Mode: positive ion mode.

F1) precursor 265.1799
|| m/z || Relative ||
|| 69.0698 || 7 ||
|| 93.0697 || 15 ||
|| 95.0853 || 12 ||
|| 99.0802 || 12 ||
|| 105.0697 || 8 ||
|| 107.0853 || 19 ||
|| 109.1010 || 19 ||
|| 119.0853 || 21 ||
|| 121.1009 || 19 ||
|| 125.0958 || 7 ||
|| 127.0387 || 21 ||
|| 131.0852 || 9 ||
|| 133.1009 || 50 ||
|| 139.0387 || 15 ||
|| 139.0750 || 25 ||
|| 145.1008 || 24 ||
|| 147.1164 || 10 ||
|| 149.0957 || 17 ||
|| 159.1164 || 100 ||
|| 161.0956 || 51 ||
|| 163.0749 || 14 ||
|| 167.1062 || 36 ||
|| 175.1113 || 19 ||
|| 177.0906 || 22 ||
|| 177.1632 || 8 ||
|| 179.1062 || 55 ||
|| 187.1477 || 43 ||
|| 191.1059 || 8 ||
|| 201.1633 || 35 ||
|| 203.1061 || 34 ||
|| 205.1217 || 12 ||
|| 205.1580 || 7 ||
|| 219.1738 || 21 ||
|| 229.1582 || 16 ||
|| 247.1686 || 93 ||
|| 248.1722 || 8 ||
Ion formula C16H25O3+; adduct and structure open. Observed at 4.1 min.
Annotated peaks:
69.0698 C5H9+
93.0697 C7H9+
95.0853 C7H11+
99.0802 C6H11O+
105.0697 C8H9+
107.0853 C8H11+
109.1010 C8H13+
119.0853 C9H11+
125.0958 C8H13O+
127.0387 C6H7O3+
131.0852 C10H11+
133.1009 C10H13+
139.0387 C7H7O3+
139.0750 C8H11O2+
145.1008 C11H13+
147.1164 C11H15+
149.0957 C10H13O+
159.1164 C12H15+
161.0956 C11H13O+
163.0749 C10H11O2+
167.1062 C10H15O2+ loss of C6H10O
175.1113 C12H15O+ loss of C4H10O2
177.0906 C11H13O2+ loss of C5H12O
177.1632 C13H21+ loss of C3H4O3
179.1062 C11H15O2+ loss of C5H10O
187.1477 C14H19+ loss of C2H6O3
191.1059 C12H15O2+ loss of C4H10O
201.1633 C15H21+ loss of CH2O2 + H2O
203.1061 C13H15O2+ loss of C3H10O
205.1217 C13H17O2+ loss of C3H8O
205.1580 C14H21O+ loss of C2H4O2
219.1738 C15H23O+ loss of CH2O2
229.1582 C16H21O+ loss of 2 H2O
247.1686 C16H23O2+ loss of H2O

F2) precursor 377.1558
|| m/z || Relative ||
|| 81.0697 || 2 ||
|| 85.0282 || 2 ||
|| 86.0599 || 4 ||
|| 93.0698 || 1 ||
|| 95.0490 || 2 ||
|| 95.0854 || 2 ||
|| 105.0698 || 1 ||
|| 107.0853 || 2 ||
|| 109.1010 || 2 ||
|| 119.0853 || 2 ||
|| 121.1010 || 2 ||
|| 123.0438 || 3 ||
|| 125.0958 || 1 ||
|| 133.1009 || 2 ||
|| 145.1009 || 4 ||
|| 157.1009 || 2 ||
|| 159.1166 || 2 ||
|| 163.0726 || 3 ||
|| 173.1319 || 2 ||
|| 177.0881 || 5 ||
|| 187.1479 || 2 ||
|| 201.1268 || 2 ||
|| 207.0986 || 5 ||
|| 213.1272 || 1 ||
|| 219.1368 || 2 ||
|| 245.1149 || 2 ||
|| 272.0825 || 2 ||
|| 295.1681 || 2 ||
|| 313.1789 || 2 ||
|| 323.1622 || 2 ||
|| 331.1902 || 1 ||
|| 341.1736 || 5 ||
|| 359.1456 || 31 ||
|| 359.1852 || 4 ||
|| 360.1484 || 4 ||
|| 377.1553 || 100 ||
Likely formula C18H26O7 ([M+Na]+, ion C18H26NaO7+). Observed at 4.1 min.
Annotated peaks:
81.0697 C6H9+
85.0282 C4H5O2+
93.0698 C7H9+
95.0490 C6H7O+
95.0854 C7H11+
105.0698 C8H9+
107.0853 C8H11+
109.1010 C8H13+
119.0853 C9H11+
123.0438 C7H7O2+
125.0958 C8H13O+
133.1009 C10H13+
145.1009 C11H13+
157.1009 C12H13+
159.1166 C12H15+
163.0726 C8H12NaO2+
173.1319 C13H17+
177.0881 C9H14NaO2+
187.1479 C14H19+
201.1268 C14H17O+
207.0986 C10H16NaO3+
213.1272 C15H17O+
219.1368 C14H19O2+
245.1149 C13H18NaO3+
359.1456 C18H24NaO6+ loss of H2O
377.1553 C18H26NaO7+ precursor

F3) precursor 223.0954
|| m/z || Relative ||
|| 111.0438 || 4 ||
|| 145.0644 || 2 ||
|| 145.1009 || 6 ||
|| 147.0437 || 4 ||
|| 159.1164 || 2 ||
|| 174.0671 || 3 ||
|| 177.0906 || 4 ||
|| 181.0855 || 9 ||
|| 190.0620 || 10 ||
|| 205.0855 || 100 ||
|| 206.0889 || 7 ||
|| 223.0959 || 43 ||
Likely formula C12H14O4 ([M+H]+, ion C12H15O4+). Observed at 4.1 min.
Annotated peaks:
145.1009 C11H13+ loss of CH2O4
147.0437 C9H7O2+ loss of C3H8O2
177.0906 C11H13O2+ loss of CH2O2
181.0855 C10H13O3+ loss of C2H2O
190.0620 C11H10O3+•
205.0855 C12H13O3+ loss of H2O
223.0959 C12H15O4+ precursor

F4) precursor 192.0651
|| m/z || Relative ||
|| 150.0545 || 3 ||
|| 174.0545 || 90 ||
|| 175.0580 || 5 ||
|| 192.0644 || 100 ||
Ion formula C10H10NO3+; adduct and structure open. Observed at 4.1 min.
Annotated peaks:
174.0545 C10H8NO2+ loss of H2O
192.0644 C10H10NO3+ precursor

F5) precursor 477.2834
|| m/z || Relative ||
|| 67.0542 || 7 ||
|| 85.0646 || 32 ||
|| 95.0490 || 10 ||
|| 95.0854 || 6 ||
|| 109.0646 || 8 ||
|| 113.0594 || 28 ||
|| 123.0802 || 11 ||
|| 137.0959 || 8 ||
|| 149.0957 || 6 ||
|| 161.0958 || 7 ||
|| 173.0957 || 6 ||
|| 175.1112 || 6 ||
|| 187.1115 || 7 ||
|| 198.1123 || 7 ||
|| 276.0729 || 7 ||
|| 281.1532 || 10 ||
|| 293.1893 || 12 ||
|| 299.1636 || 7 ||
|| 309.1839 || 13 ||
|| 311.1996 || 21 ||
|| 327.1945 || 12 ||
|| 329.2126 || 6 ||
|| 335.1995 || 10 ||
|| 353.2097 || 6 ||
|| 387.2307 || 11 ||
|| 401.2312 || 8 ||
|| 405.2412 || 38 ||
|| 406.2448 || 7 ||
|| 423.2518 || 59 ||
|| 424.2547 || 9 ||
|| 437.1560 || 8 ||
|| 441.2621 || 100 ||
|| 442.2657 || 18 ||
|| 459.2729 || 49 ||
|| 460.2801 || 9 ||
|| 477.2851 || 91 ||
Ion formula C27H41O7+; adduct and structure open. Observed at 4.0 min.
Annotated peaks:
67.0542 C5H7+
85.0646 C5H9O+
95.0490 C6H7O+
95.0854 C7H11+
109.0646 C7H9O+
113.0594 C6H9O2+
123.0802 C8H11O+
137.0959 C9H13O+
149.0957 C10H13O+
161.0958 C11H13O+
173.0957 C12H13O+
175.1112 C12H15O+
187.1115 C13H15O+
299.1636 C19H23O3+
311.1996 C21H27O2+
327.1945 C21H27O3+
387.2307 C27H31O2+ loss of H10O5
401.2312 C24H33O5+ loss of C3H8O2
405.2412 C27H33O3+ loss of H8O4
423.2518 C27H35O4+ loss of 3 H2O
441.2621 C27H37O5+ loss of 2 H2O
459.2729 C27H39O6+ loss of H2O
477.2851 C27H41O7+ precursor

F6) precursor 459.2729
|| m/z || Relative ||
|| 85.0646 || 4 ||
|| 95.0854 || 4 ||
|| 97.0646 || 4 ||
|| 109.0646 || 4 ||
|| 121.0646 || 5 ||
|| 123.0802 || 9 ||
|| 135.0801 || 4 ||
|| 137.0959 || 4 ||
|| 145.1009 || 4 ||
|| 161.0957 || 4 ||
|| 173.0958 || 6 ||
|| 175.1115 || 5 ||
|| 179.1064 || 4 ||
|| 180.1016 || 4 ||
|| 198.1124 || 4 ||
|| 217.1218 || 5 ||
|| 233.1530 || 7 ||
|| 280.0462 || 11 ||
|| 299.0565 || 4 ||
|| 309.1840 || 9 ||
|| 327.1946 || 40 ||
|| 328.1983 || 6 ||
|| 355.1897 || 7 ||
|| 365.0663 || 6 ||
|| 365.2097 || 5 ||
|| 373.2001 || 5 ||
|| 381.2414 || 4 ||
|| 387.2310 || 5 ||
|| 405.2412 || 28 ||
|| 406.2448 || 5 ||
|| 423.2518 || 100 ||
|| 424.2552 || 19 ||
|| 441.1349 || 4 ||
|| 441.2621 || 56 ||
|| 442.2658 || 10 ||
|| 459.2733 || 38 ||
Ion formula C27H39O6+; adduct and structure open. Observed at 4.0 min.
Annotated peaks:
85.0646 C5H9O+
95.0854 C7H11+
121.0646 C8H9O+
123.0802 C8H11O+
135.0801 C9H11O+
173.0958 C12H13O+
175.1115 C12H15O+
217.1218 C14H17O2+
233.1530 C15H21O2+
309.1840 C21H25O2+
327.1946 C21H27O3+
355.1897 C22H27O4+
365.2097 C24H29O3+ loss of C3H10O3
373.2001 C22H29O5+ loss of C5H10O
381.2414 C25H33O3+ loss of C2H6O3
387.2310 C27H31O2+ loss of H8O4
405.2412 C27H33O3+ loss of 3 H2O
423.2518 C27H35O4+ loss of 2 H2O
441.2621 C27H37O5+ loss of H2O
459.2733 C27H39O6+ precursor

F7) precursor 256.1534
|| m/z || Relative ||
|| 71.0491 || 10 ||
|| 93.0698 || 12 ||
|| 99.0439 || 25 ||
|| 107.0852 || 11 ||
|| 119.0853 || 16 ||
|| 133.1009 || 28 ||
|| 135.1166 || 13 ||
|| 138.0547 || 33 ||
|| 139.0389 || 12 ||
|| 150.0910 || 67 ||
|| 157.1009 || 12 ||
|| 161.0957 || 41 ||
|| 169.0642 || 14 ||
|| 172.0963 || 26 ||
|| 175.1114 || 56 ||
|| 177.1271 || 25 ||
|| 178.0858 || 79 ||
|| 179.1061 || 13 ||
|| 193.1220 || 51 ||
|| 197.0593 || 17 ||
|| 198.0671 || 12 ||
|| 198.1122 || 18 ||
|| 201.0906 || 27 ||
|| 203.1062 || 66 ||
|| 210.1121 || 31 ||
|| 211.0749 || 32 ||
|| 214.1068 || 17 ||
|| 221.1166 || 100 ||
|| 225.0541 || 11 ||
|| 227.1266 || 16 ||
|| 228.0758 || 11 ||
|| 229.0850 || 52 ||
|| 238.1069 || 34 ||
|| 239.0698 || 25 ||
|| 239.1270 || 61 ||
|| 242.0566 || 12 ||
Ion formula C13H22NO4+; adduct and structure open. Observed at 4.1 min.
Annotated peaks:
71.0491 C4H7O+
93.0698 C7H9+
99.0439 C5H7O2+
107.0852 C8H11+
119.0853 C9H11+
133.1009 C10H13+
135.1166 C10H15+
139.0389 C7H7O3+
150.0910 C9H12NO+
157.1009 C12H13+ loss of CH9NO4
161.0957 C11H13O+ loss of C2H9NO3
172.0963 C8H14NO3+ loss of C5H8O
175.1114 C12H15O+ loss of CH7NO3
177.1271 C12H17O+ loss of CH5NO3
178.0858 C10H12NO2+ loss of C3H10O2
179.1061 C11H15O2+ loss of C2H7NO2
193.1220 C12H17O2+ loss of CH5NO2
198.1122 C10H16NO3+ loss of C3H6O
203.1062 C13H15O2+ loss of 2 H2O + NH3
210.1121 C11H16NO3+ loss of C2H6O
214.1068 C10H16NO4+ loss of C3H6
221.1166 C13H17O3+ loss of H2O + NH3
227.1266 C12H19O4+ loss of CH3N
239.1270 C13H19O4+ loss of NH3

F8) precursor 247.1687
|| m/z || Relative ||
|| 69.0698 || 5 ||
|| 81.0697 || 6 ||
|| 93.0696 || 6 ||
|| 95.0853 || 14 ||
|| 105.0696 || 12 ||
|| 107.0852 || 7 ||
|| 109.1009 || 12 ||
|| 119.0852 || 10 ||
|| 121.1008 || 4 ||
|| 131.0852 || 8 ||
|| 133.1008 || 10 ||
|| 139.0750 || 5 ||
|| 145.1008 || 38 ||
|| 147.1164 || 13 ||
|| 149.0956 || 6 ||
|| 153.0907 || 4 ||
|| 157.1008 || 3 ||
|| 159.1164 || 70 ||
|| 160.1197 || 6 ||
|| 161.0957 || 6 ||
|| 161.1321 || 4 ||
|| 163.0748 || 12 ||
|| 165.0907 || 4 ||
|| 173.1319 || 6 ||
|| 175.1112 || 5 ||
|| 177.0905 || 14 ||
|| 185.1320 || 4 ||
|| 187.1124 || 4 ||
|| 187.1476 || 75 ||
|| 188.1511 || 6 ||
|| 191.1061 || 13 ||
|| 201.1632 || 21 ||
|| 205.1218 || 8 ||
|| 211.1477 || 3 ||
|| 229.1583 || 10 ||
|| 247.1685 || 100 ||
Ion formula C16H23O2+; adduct and structure open. Observed at 4.1 min.
Annotated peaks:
69.0698 C5H9+
81.0697 C6H9+
93.0696 C7H9+
95.0853 C7H11+
105.0696 C8H9+
107.0852 C8H11+
109.1009 C8H13+
119.0852 C9H11+
131.0852 C10H11+
133.1008 C10H13+
139.0750 C8H11O2+
145.1008 C11H13+
147.1164 C11H15+
149.0956 C10H13O+ loss of C6H10O
153.0907 C9H13O2+ loss of C7H10
157.1008 C12H13+ loss of C4H10O2
159.1164 C12H15+ loss of C4H8O2
161.0957 C11H13O+ loss of C5H10O
161.1321 C12H17+ loss of C4H6O2
163.0748 C10H11O2+ loss of C6H12
165.0907 C10H13O2+ loss of C6H10
173.1319 C13H17+ loss of C3H6O2
175.1112 C12H15O+ loss of C4H8O
177.0905 C11H13O2+ loss of C5H10
185.1320 C14H17+ loss of C2H6O2
187.1476 C14H19+ loss of C2H4O2
191.1061 C12H15O2+ loss of C4H8
201.1632 C15H21+ loss of CH2O2
205.1218 C13H17O2+ loss of C3H6
211.1477 C16H19+ loss of 2 H2O
229.1583 C16H21O+ loss of H2O
247.1685 C16H23O2+ precursor

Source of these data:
Organism or sample type: Alternaria
MS platform: Q Exactive
Preparation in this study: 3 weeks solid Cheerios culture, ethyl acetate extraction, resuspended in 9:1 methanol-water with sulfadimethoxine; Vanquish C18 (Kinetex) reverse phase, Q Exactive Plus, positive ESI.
Extract: ethyl acetate
Time: 3 weeks
Method: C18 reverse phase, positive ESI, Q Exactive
Material: fungal culture extract
Project: Chemical and Genetic Fungal Diversity
